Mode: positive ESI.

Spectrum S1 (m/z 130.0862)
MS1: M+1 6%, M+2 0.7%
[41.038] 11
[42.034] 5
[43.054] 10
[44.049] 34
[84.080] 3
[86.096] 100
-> Composition C6H12NO2+; not identified further. RT = 400 s Collision energy 35.
Peak formulas, by exact mass: 86.096 C5H12N+ (loss of CO2); 44.049 C2H6N+ (loss of C4H6O2); 43.054 C3H7+ (loss of C3H5NO2); 42.034 C2H4N+ (loss of C4H8O2); 41.038 C3H5+ (loss of C3H7NO2)

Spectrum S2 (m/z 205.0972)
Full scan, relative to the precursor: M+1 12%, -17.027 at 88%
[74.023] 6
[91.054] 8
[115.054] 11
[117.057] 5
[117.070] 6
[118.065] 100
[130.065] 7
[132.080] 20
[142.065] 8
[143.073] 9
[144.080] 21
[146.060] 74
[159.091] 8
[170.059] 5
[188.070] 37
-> [M+H]+ of Tryptophan (C11H12N2O2); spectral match. NC(Cc1c[nH]c2ccccc12)C(=O)O. Compound class: Organoheterocyclic compounds / Indoles and derivatives. RT = 396 s Collision energy 35.
Peak formulas, by exact mass: 188.070 C11H10NO2+ (loss of NH3); 170.059 C11H8NO+ (loss of H2O + NH3); 159.091 C10H11N2+ tryptophan immonium; 146.060 C9H8NO+ (loss of C2H5NO); 144.080 C10H10N+ (loss of CH3NO2); 142.065 C10H8N+ (loss of CH5NO2); 132.080 C9H10N+ (piece *Cc1c[nH]c2ccccc12); 130.065 C9H8N+ indolylmethyl (quinolinium); 118.065 C8H8N+ (piece *c1c[nH]c2ccccc12); 117.070 C9H9+ (loss of C2H4N2O2); 115.054 C9H7+ (loss of C2H6N2O2); 91.054 C7H7+

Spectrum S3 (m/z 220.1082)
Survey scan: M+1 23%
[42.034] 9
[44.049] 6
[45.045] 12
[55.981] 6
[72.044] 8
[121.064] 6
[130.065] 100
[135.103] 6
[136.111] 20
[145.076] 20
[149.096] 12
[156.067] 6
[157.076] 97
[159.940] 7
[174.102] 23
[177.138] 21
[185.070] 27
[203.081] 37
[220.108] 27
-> Likely formula C11H13N3O2 ([M+H]+, ion C11H14N3O2+). RT = 403 s Collision energy 35.
Peak formulas, by exact mass: 220.108 C11H14N3O2+ precursor; 203.081 C11H11N2O2+ (loss of NH3); 185.070 C11H9N2O+ (loss of H2O + NH3); 174.102 C10H12N3+ (loss of CH2O2); 157.076 C10H9N2+ (loss of CH5NO2); 149.096 C10H13O+ (loss of CHN3O); 145.076 C9H9N2+ (loss of C2H5NO2); 136.111 C9H14N+ (loss of C2N2O2); 130.065 C9H8N+ (loss of C2H6N2O2); 121.064 C8H9O+ (loss of C3H5N3O); 72.044 C3H6NO+; 44.049 C2H6N+; 42.034 C2H4N+

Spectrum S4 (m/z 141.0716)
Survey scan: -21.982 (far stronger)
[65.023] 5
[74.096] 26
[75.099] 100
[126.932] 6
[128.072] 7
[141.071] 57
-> Unknown. RT = 402 s Collision energy 35.

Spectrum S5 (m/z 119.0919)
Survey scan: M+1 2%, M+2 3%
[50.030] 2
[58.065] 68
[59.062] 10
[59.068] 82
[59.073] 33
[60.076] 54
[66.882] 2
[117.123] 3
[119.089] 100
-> No confident match or formula. RT = 403 s Collision energy 35.

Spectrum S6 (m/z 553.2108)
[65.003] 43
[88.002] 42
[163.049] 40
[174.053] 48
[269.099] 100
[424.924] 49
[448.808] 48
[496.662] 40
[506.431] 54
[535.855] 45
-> Unassigned. RT = 398 s Collision energy 35.

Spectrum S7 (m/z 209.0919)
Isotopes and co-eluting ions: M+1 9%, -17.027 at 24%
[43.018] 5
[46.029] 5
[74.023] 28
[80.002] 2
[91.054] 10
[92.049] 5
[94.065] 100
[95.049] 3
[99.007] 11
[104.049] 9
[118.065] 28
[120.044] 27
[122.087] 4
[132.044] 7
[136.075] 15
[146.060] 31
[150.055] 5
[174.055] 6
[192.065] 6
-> C10H12N2O3, seen as [M+H]+. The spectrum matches Kynurenine, Nc1ccccc1C(=O)CC(N)C(=O)O (MSI level 2). Compound class: Organooxygen compounds. RT = 400 s Collision energy 35.
Peak formulas, by exact mass: 192.065 C10H10NO3+ (loss of NH3); 174.055 C10H8NO2+ (loss of H2O + NH3); 150.055 C8H8NO2+ (loss of C2H5NO); 146.060 C9H8NO+ (loss of CH5NO2); 136.075 C8H10NO+ (piece *CC(=O)c1ccccc1N); 132.044 C8H6NO+ (loss of C2H7NO2); 120.044 C7H6NO+ (piece *C(=O)c1ccccc1N); 118.065 C8H8N+ (loss of C2H5NO3); 104.049 C7H6N+; 99.007 C4H3O3+; 94.065 C6H8N+ (piece *c1ccccc1N); 92.049 C6H6N+ (piece *c1ccccc1N); 91.054 C7H7+; 74.023 C2H4NO2+; 46.029 CH4NO+; 43.018 C2H3O+

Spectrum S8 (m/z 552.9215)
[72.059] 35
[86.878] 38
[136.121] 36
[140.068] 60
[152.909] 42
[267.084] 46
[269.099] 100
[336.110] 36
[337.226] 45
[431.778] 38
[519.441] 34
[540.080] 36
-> Not annotated. RT = 400 s Collision energy 35.

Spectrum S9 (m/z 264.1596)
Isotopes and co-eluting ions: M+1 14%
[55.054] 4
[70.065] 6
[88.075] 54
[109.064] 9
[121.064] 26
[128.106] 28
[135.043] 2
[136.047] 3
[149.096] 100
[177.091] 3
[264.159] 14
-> Composition C15H22NO3+; not identified further. Class: Organooxygen compounds. RT = 399 s Collision energy 35.
Peak formulas, by exact mass: 264.159 C15H22NO3+ precursor; 149.096 C10H13O+; 128.106 C7H14NO+; 121.064 C8H9O+; 109.064 C7H9O+; 88.075 C4H10NO+; 70.065 C4H8N+; 55.054 C4H7+

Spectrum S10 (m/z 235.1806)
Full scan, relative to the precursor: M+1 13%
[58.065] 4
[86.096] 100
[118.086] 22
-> Likely formula C14H22N2O ([M+H]+, ion C14H23N2O+). RT = 399 s Collision energy 35.
Peak formulas, by exact mass: 86.096 C5H12N+; 58.065 C3H8N+

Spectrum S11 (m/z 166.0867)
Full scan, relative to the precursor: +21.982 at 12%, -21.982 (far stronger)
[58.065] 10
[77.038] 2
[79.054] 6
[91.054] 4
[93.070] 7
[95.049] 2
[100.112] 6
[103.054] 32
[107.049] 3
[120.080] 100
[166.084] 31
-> [M+H]+ of Phenylalanine (C9H11NO2); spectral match. NC(Cc1ccccc1)C(=O)O. RT = 403 s Collision energy 35.
Peak formulas, by exact mass: 120.080 C8H10N+ phenylalanine immonium; 107.049 C7H7O+ (loss of C2H5NO); 103.054 C8H7+ (loss of CH5NO2); 95.049 C6H7O+ (loss of C3H5NO); 93.070 C7H9+ (piece *Cc1ccccc1); 91.054 C7H7+ benzyl/tropylium; 79.054 C6H7+ (piece *c1ccccc1)

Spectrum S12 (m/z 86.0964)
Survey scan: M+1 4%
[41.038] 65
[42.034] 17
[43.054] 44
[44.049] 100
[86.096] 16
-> Composition C5H12N+; not identified further. Possibly formed in the source. RT = 399 s Collision energy 35.
Peak formulas, by exact mass: 86.096 C5H12N+ precursor; 44.049 C2H6N+ (loss of C3H6); 43.054 C3H7+ (loss of C2H5N); 42.034 C2H4N+ (loss of C3H8); 41.038 C3H5+ (loss of C2H7N)

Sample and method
Source: Homo sapiens
Mass spectrometer: Thermo Orbitrap Fusion Lumos Tribrid
Study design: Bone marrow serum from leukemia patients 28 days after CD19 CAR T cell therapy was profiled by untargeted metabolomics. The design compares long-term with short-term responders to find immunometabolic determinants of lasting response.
Material: bone marrow serum
Method: HILIC positive
Clinical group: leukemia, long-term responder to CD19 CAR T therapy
Time: day 28 after CAR T infusion
Treatment: CD19 CAR T cell therapy
Title: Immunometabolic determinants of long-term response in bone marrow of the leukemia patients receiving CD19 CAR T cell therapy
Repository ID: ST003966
